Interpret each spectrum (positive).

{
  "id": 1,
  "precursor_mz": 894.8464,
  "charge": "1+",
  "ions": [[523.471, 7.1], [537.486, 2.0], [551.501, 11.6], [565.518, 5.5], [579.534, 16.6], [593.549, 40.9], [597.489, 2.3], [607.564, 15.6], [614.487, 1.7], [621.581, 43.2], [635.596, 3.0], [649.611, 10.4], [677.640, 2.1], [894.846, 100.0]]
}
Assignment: [M+NH4]+ of TG 53:0, C56H108O6 (rule-based lipid annotation). tR 11.1 min.
Peak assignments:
- 523.471 C33H63O4+
- 537.486 C34H65O4+
- 551.501 C35H67O4+
- 565.518 C36H69O4+
- 579.534 C37H71O4+
- 593.549 C38H73O4+
- 607.564 C39H75O4+
- 621.581 C40H77O4+
- 635.596 C41H79O4+
- 649.611 C42H81O4+
- 894.846 C56H112NO6+ precursor

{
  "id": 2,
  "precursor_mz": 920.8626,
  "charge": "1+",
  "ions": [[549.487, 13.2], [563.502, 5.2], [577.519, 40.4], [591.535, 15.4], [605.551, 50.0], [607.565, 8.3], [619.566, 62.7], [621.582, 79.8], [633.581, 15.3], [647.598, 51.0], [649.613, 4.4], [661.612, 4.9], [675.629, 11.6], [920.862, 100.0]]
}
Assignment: Lipid: TG 55:1 (C58H110O6, [M+NH4]+). tR 11.1 min.
Peak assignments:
- 549.487 C35H65O4+
- 563.502 C36H67O4+
- 577.519 C37H69O4+
- 591.535 C38H71O4+
- 605.551 C39H73O4+
- 607.565 C39H75O4+
- 619.566 C40H75O4+
- 621.582 C40H77O4+
- 633.581 C41H77O4+
- 647.598 C42H79O4+
- 649.613 C42H81O4+
- 661.612 C43H81O4+
- 675.629 C44H83O4+
- 920.862 C58H114NO6+ precursor

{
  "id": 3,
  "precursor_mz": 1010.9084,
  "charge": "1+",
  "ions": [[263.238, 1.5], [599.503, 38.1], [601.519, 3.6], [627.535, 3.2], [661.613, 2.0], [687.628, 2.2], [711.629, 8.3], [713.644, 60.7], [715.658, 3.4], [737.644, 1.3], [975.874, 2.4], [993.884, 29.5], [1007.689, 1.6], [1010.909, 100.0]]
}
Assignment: Lipid: TG 62:5 (C65H116O6, [M+NH4]+). tR 11.1 min.
Peak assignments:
- 599.503 C39H67O4+
- 601.519 C39H69O4+
- 627.535 C41H71O4+
- 711.629 C47H83O4+
- 713.644 C47H85O4+
- 715.658 C47H87O4+
- 993.884 C65H117O6+ loss of NH3
- 1010.909 C65H120NO6+ precursor

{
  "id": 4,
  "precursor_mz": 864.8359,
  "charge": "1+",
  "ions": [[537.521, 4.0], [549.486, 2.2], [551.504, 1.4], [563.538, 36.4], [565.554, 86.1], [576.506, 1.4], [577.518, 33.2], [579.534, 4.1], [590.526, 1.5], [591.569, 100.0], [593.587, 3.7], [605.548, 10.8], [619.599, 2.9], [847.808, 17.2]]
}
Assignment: Tentative composition C55H110NO5+. tR 11.2 min.
Peak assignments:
- 537.521 C35H69O3+
- 563.538 C37H71O3+
- 565.554 C37H73O3+
- 579.534 C37H71O4+
- 591.569 C39H75O3+
- 847.808 C55H107O5+ loss of NH3

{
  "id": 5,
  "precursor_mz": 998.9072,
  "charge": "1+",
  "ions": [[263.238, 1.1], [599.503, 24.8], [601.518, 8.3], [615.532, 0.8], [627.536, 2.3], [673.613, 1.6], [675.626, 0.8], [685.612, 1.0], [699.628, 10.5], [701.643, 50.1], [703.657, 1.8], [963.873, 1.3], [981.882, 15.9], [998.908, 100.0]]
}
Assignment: Lipid: TG 61:4 (C64H116O6, [M+NH4]+). tR 11.2 min.
Peak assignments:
- 599.503 C39H67O4+
- 601.518 C39H69O4+
- 627.536 C41H71O4+
- 699.628 C46H83O4+
- 701.643 C46H85O4+
- 981.882 C64H117O6+ loss of NH3
- 998.908 C64H120NO6+ precursor

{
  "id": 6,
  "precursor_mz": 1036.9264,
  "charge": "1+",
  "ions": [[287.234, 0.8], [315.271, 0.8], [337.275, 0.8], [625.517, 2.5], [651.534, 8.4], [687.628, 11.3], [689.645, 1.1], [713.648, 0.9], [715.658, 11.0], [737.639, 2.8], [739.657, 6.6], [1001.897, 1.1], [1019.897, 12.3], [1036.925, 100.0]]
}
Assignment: C67H122NO6+; most likely C67H118O6 as [M+NH4]+. No structure assigned. Class: Glycerolipids. tR 11.3 min.
Peak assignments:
- 315.271 C22H35O+
- 337.275 C21H37O3+
- 625.517 C41H69O4+
- 651.534 C43H71O4+
- 687.628 C45H83O4+
- 689.645 C45H85O4+
- 713.648 C47H85O4+
- 715.658 C47H87O4+
- 739.657 C49H87O4+
- 1001.897 C67H117O5+ loss of H2O + NH3
- 1019.897 C67H119O6+ loss of NH3
- 1036.925 C67H122NO6+ precursor

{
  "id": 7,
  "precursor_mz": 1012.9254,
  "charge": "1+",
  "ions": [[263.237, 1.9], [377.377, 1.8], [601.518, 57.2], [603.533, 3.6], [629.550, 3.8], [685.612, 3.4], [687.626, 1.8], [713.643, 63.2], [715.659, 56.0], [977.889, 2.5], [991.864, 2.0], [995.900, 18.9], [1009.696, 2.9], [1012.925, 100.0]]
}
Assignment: Level 3: TG 62:4 | C65H118O6 | [M+NH4]+. tR 11.3 min.
Peak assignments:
- 601.518 C39H69O4+
- 603.533 C39H71O4+
- 629.550 C41H73O4+
- 685.612 C45H81O4+
- 713.643 C47H85O4+
- 715.659 C47H87O4+
- 995.900 C65H119O6+ loss of NH3
- 1012.925 C65H122NO6+ precursor

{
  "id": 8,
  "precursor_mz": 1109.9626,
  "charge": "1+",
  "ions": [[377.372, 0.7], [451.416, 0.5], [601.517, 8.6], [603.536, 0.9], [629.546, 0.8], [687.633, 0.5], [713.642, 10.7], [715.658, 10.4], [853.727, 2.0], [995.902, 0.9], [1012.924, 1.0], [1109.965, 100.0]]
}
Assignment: [M+Na]+ of C69H130O8: CCCCCCCCC=CCCCCCCCC(=O)OC(CCCCCCCCC)CCCCCC(=O)OCC(COC(=O)CCCCCCCCCCCCCCC)OC(=O)CCCCCCCCCCCCCCC, or an isomer much like it. This ion alone may not settle the call. tR 11.3 min.
Peak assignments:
- 629.546 C39H74NaO4+
- 687.633 C45H83O4+
- 853.727 C53H98NaO6+
- 1109.965 C69H130NaO8+ precursor

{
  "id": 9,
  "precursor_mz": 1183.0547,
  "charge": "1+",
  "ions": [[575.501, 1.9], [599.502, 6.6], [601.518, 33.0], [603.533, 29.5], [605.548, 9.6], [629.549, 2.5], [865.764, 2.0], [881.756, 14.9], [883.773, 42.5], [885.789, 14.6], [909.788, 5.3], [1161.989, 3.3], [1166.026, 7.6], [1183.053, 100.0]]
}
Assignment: C75H140NO8+; most likely C75H136O8 as [M+NH4]+. No structure assigned. tR 11.3 min.
Peak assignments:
- 865.764 C57H101O5+
- 881.756 C57H101O6+
- 883.773 C57H103O6+
- 885.789 C57H105O6+
- 909.788 C59H105O6+
- 1166.026 C75H137O8+ loss of NH3
- 1183.053 C75H140NO8+ precursor

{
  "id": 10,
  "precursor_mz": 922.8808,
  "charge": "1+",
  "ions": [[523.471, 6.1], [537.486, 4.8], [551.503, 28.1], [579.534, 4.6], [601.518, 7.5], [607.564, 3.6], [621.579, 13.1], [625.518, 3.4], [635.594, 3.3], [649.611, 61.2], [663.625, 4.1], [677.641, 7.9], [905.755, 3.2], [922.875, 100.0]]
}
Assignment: triacylglycerol; TG 55:0; C58H112O6; [M+NH4]+. tR 11.4 min.
Peak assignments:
- 523.471 C33H63O4+
- 537.486 C34H65O4+
- 551.503 C35H67O4+
- 579.534 C37H71O4+
- 607.564 C39H75O4+
- 621.579 C40H77O4+
- 635.594 C41H79O4+
- 649.611 C42H81O4+
- 677.641 C44H85O4+
- 922.875 C58H116NO6+ precursor

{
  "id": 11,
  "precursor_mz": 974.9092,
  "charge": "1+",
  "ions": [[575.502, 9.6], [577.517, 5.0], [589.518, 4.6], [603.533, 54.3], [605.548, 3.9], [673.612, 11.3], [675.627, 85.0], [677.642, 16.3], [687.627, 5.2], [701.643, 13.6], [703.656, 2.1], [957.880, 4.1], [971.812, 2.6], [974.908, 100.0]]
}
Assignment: [M+NH4]+ of TG 59:2, C62H116O6 (rule-based lipid annotation). tR 11.4 min.
Peak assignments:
- 575.502 C37H67O4+
- 577.517 C37H69O4+
- 589.518 C38H69O4+
- 603.533 C39H71O4+
- 605.548 C39H73O4+
- 673.612 C44H81O4+
- 675.627 C44H83O4+
- 677.642 C44H85O4+
- 687.627 C45H83O4+
- 701.643 C46H85O4+
- 957.880 C62H117O6+ loss of NH3
- 974.908 C62H120NO6+ precursor

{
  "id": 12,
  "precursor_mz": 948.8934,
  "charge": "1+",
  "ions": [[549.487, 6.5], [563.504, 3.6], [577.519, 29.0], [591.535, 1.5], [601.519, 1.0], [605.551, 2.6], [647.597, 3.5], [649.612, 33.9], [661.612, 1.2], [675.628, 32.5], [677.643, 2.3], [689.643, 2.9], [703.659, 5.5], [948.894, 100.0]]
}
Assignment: triacylglycerol; TG 57:1; C60H114O6; [M+NH4]+. tR 11.4 min.
Peak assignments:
- 549.487 C35H65O4+
- 563.504 C36H67O4+
- 577.519 C37H69O4+
- 591.535 C38H71O4+
- 605.551 C39H73O4+
- 647.597 C42H79O4+
- 649.612 C42H81O4+
- 675.628 C44H83O4+
- 677.643 C44H85O4+
- 689.643 C45H85O4+
- 703.659 C46H87O4+
- 948.894 C60H118NO6+ precursor

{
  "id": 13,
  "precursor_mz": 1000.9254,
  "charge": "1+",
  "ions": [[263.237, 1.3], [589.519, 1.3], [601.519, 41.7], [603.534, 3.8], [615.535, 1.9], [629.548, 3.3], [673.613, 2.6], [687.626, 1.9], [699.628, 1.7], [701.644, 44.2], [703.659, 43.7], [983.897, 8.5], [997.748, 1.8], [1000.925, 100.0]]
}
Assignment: [M+NH4]+ of TG 61:3, C64H118O6 (rule-based lipid annotation). tR 11.4 min.
Peak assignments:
- 601.519 C39H69O4+
- 603.534 C39H71O4+
- 615.535 C40H71O4+
- 629.548 C41H73O4+
- 673.613 C44H81O4+
- 687.626 C45H83O4+
- 701.644 C46H85O4+
- 703.659 C46H87O4+
- 983.897 C64H119O6+ loss of NH3
- 1000.925 C64H122NO6+ precursor

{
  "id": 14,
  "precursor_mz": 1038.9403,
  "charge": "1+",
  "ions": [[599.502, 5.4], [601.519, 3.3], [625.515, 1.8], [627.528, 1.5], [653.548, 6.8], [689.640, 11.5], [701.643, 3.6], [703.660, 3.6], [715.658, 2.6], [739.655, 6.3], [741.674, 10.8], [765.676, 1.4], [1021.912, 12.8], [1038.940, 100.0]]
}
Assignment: C67H124NO6+; most likely C67H120O6 as [M+NH4]+. No structure assigned. Class: Glycerolipids. tR 11.4 min.
Peak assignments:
- 599.502 C39H67O4+
- 601.519 C39H69O4+
- 653.548 C43H73O4+
- 701.643 C46H85O4+
- 703.660 C46H87O4+
- 715.658 C47H87O4+
- 741.674 C49H89O4+
- 765.676 C51H89O4+
- 1021.912 C67H121O6+ loss of NH3
- 1038.940 C67H124NO6+ precursor

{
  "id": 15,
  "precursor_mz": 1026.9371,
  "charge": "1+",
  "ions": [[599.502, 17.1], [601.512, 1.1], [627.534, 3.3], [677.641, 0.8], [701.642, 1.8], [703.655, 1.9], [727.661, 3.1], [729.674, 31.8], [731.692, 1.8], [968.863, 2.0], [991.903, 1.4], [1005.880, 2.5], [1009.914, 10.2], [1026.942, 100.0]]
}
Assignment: C66H124NO6+; most likely C66H120O6 as [M+NH4]+. No structure assigned. tR 11.5 min.
Peak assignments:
- 599.502 C39H67O4+
- 627.534 C41H71O4+
- 701.642 C46H85O4+
- 727.661 C48H87O4+
- 729.674 C48H89O4+
- 731.692 C48H91O4+
- 968.863 C62H114NO6+ loss of C4H10
- 991.903 C66H119O5+ loss of H2O + NH3
- 1009.914 C66H121O6+ loss of NH3
- 1026.942 C66H124NO6+ precursor

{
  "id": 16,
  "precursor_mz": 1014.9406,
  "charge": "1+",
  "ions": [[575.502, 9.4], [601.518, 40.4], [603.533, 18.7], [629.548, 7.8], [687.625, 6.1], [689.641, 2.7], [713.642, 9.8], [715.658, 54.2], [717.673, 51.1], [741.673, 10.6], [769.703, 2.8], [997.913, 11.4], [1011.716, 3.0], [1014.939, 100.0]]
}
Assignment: triacylglycerol; TG 62:3; C65H120O6; [M+NH4]+. tR 11.6 min.
Peak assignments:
- 575.502 C37H67O4+
- 601.518 C39H69O4+
- 603.533 C39H71O4+
- 629.548 C41H73O4+
- 687.625 C45H83O4+
- 689.641 C45H85O4+
- 713.642 C47H85O4+
- 715.658 C47H87O4+
- 717.673 C47H89O4+
- 741.673 C49H89O4+
- 997.913 C65H121O6+ loss of NH3
- 1014.939 C65H124NO6+ precursor

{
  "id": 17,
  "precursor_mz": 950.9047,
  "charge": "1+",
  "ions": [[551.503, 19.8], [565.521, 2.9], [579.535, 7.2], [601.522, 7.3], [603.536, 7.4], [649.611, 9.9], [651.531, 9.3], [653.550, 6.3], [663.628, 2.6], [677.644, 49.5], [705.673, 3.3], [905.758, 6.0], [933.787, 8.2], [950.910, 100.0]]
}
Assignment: [M+NH4]+ of TG 57:0, C60H116O6 (rule-based lipid annotation). tR 11.7 min.
Peak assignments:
- 551.503 C35H67O4+
- 565.521 C36H69O4+
- 579.535 C37H71O4+
- 649.611 C42H81O4+
- 663.628 C43H83O4+
- 677.644 C44H85O4+
- 705.673 C46H89O4+
- 950.910 C60H120NO6+ precursor

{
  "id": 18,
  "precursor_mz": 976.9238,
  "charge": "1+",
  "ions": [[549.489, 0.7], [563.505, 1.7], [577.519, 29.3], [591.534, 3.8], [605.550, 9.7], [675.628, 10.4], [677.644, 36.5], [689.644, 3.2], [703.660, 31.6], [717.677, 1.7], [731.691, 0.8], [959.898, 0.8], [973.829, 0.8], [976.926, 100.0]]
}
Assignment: Lipid: TG 59:1 (C62H118O6, [M+NH4]+). tR 11.7 min.
Peak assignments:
- 563.505 C36H67O4+
- 577.519 C37H69O4+
- 591.534 C38H71O4+
- 605.550 C39H73O4+
- 675.628 C44H83O4+
- 677.644 C44H85O4+
- 689.644 C45H85O4+
- 703.660 C46H87O4+
- 717.677 C47H89O4+
- 976.926 C62H122NO6+ precursor

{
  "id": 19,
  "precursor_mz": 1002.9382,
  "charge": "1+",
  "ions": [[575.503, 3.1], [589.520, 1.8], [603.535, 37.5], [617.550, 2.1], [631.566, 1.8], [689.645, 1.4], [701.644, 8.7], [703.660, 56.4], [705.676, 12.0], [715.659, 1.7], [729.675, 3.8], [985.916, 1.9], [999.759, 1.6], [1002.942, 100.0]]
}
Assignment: Level 3: TG 61:2 | C64H120O6 | [M+NH4]+. tR 11.7 min.
Peak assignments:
- 575.503 C37H67O4+
- 603.535 C39H71O4+
- 701.644 C46H85O4+
- 703.660 C46H87O4+
- 705.676 C46H89O4+
- 729.675 C48H89O4+
- 1002.942 C64H124NO6+ precursor

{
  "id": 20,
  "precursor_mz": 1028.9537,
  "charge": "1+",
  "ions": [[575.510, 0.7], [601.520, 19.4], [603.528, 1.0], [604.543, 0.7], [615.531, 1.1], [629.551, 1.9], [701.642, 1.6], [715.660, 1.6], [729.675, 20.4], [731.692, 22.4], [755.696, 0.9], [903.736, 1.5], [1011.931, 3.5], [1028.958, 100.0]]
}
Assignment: C66H126NO6+; most likely C66H122O6 as [M+NH4]+. No structure assigned. tR 11.8 min.
Peak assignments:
- 601.520 C39H69O4+
- 629.551 C41H73O4+
- 701.642 C46H85O4+
- 715.660 C47H87O4+
- 729.675 C48H89O4+
- 731.692 C48H91O4+
- 1011.931 C66H123O6+ loss of NH3
- 1028.958 C66H126NO6+ precursor

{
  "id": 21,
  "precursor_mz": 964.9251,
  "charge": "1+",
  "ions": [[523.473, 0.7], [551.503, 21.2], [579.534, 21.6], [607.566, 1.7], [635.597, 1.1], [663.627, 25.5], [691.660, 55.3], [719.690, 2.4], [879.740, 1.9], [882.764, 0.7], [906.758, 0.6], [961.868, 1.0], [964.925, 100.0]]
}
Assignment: triacylglycerol; TG 58:0; C61H118O6; [M+NH4]+. tR 11.8 min.
Peak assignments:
- 551.503 C35H67O4+
- 579.534 C37H71O4+
- 663.627 C43H83O4+
- 691.660 C45H87O4+
- 719.690 C47H91O4+
- 964.925 C61H122NO6+ precursor

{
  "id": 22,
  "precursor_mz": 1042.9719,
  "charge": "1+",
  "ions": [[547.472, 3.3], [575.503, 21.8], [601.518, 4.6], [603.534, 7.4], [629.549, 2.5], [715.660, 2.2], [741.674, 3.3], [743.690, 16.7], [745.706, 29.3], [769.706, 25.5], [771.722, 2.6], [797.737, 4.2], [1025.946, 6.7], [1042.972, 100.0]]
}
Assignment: Tentative composition C67H128NO6+. tR 11.9 min.
Peak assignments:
- 575.503 C37H67O4+
- 601.518 C39H69O4+
- 603.534 C39H71O4+
- 629.549 C41H73O4+
- 715.660 C47H87O4+
- 741.674 C49H89O4+
- 743.690 C49H91O4+
- 745.706 C49H93O4+
- 769.706 C51H93O4+
- 771.722 C51H95O4+
- 797.737 C53H97O4+
- 1025.946 C67H125O6+ loss of NH3
- 1042.972 C67H128NO6+ precursor

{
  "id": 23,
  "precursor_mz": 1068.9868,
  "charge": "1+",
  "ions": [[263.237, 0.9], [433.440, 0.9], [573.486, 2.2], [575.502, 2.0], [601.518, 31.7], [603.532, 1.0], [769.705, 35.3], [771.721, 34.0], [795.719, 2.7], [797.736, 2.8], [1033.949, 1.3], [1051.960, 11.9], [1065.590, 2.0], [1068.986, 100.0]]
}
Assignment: C69H130NO6+; most likely C69H126O6 as [M+NH4]+. No structure assigned. tR 11.9 min.
Peak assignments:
- 601.518 C39H69O4+
- 769.705 C51H93O4+
- 771.721 C51H95O4+
- 795.719 C53H95O4+
- 797.736 C53H97O4+
- 1051.960 C69H127O6+ loss of NH3
- 1068.986 C69H130NO6+ precursor

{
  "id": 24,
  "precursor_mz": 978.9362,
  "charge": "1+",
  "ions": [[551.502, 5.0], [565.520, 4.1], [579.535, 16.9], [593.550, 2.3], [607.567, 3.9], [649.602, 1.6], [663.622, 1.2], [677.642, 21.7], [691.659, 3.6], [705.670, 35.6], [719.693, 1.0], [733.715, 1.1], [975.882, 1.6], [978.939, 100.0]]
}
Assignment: Lipid: TG 59:0 (C62H120O6, [M+NH4]+). Only the total of carbons and double bonds is known. tR 11.9 min.
Peak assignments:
- 551.502 C35H67O4+
- 565.520 C36H69O4+
- 579.535 C37H71O4+
- 593.550 C38H73O4+
- 607.567 C39H75O4+
- 677.642 C44H85O4+
- 691.659 C45H87O4+
- 978.939 C62H124NO6+ precursor

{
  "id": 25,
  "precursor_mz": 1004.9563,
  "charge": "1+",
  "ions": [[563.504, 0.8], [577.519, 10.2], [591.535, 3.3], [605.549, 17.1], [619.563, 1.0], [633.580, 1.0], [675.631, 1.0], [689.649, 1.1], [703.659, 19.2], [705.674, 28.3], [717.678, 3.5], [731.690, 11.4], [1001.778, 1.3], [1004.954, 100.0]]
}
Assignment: [M+NH4]+ of TG 61:1, C64H122O6 (rule-based lipid annotation). tR 12.0 min.
Peak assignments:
- 577.519 C37H69O4+
- 591.535 C38H71O4+
- 605.549 C39H73O4+
- 689.649 C45H85O4+
- 703.659 C46H87O4+
- 705.674 C46H89O4+
- 717.678 C47H89O4+
- 731.690 C48H91O4+
- 1004.954 C64H126NO6+ precursor

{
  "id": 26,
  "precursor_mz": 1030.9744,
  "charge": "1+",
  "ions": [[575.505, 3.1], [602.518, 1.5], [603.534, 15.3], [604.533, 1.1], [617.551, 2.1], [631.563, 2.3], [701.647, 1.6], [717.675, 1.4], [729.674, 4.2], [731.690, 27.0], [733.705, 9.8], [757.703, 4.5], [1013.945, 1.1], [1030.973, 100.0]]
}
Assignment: Tentative composition C66H128NO6+. tR 12.0 min.
Peak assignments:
- 575.505 C37H67O4+
- 603.534 C39H71O4+
- 604.533 C38H70NO4+
- 617.551 C40H73O4+
- 701.647 C46H85O4+
- 717.675 C47H89O4+
- 729.674 C48H89O4+
- 731.690 C48H91O4+
- 733.705 C48H93O4+
- 757.703 C50H93O4+
- 1030.973 C66H128NO6+ precursor

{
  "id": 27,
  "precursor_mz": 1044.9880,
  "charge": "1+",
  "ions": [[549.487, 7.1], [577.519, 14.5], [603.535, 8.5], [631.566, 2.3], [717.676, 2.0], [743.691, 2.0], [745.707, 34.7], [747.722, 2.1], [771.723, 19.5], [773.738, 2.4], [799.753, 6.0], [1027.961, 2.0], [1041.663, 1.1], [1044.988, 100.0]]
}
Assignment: Tentative composition C67H130NO6+. tR 12.1 min.
Peak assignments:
- 577.519 C37H69O4+
- 603.535 C39H71O4+
- 631.566 C41H75O4+
- 717.676 C47H89O4+
- 743.691 C49H91O4+
- 745.707 C49H93O4+
- 747.722 C49H95O4+
- 771.723 C51H95O4+
- 773.738 C51H97O4+
- 799.753 C53H99O4+
- 1027.961 C67H127O6+ loss of NH3
- 1044.988 C67H130NO6+ precursor

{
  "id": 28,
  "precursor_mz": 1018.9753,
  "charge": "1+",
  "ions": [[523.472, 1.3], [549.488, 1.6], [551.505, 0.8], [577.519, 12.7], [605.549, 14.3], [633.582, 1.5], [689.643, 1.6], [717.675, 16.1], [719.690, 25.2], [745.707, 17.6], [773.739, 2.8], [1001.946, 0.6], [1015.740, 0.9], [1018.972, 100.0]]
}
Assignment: [M+NH4]+ of TG 62:1, C65H124O6 (rule-based lipid annotation). tR 12.2 min.
Peak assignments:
- 577.519 C37H69O4+
- 605.549 C39H73O4+
- 633.582 C41H77O4+
- 689.643 C45H85O4+
- 717.675 C47H89O4+
- 719.690 C47H91O4+
- 745.707 C49H93O4+
- 773.739 C51H97O4+
- 1018.972 C65H128NO6+ precursor

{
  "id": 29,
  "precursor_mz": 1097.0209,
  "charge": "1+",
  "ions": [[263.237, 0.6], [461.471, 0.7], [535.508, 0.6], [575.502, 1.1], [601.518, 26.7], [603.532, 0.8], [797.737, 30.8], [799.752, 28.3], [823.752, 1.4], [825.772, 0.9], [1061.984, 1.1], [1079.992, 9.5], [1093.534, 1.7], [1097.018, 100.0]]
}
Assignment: C71H134NO6+; most likely C71H130O6 as [M+NH4]+. No structure assigned. tR 12.3 min.
Peak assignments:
- 797.737 C53H97O4+
- 799.752 C53H99O4+
- 823.752 C55H99O4+
- 1079.992 C71H131O6+ loss of NH3
- 1097.018 C71H134NO6+ precursor

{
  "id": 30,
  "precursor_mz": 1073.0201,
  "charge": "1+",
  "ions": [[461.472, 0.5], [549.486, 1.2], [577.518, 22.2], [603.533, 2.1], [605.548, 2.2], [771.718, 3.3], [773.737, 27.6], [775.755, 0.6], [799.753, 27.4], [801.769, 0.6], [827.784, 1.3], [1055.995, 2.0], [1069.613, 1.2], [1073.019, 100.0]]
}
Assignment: Tentative composition C69H134NO6+. tR 12.5 min.
Peak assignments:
- 603.533 C39H71O4+
- 605.548 C39H73O4+
- 773.737 C51H97O4+
- 799.753 C53H99O4+
- 827.784 C55H103O4+
- 1055.995 C69H131O6+ loss of NH3
- 1073.019 C69H134NO6+ precursor

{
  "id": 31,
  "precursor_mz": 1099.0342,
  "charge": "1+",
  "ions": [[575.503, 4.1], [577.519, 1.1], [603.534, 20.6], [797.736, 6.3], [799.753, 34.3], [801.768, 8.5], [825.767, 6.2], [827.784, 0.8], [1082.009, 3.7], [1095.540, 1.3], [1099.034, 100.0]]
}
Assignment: C71H136NO6+; most likely C71H132O6 as [M+NH4]+. No structure assigned. tR 12.6 min.
Peak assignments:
- 797.736 C53H97O4+
- 799.753 C53H99O4+
- 801.768 C53H101O4+
- 825.767 C55H101O4+
- 1082.009 C71H133O6+ loss of NH3
- 1099.034 C71H136NO6+ precursor

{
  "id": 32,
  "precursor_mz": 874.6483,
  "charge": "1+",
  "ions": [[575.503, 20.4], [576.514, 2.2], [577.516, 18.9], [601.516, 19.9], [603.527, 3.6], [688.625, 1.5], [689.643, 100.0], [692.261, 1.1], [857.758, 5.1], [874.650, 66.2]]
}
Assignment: [M+H]+ of PS 42:1, C48H92NO10P (rule-based lipid annotation). tR 12.9 min.
Peak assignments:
- 575.503 C37H67O4+
- 601.516 C39H69O4+
- 689.643 C45H85O4+ loss of C3H8NO6P
- 874.650 C48H93NO10P+ precursor

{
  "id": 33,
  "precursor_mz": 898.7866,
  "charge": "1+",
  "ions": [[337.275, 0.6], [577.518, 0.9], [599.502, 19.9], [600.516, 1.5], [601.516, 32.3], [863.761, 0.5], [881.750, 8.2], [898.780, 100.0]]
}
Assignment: Level 4: C57H104NO6+. tR 13.8 min.
Peak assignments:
- 599.502 C39H67O4+
- 898.780 C57H104NO6+ precursor

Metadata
Source: Rattus norvegicus
Study design: Plasma from obese breast cancer survivors in a clinical weight loss study (low carbohydrate or low fat diet) was profiled by LC-MS, alongside rat plasma and mammary fat pad tissue from a parallel weight loss model.
Sample: material: mammary gland fat pad; method: QTOF positive mode
Title: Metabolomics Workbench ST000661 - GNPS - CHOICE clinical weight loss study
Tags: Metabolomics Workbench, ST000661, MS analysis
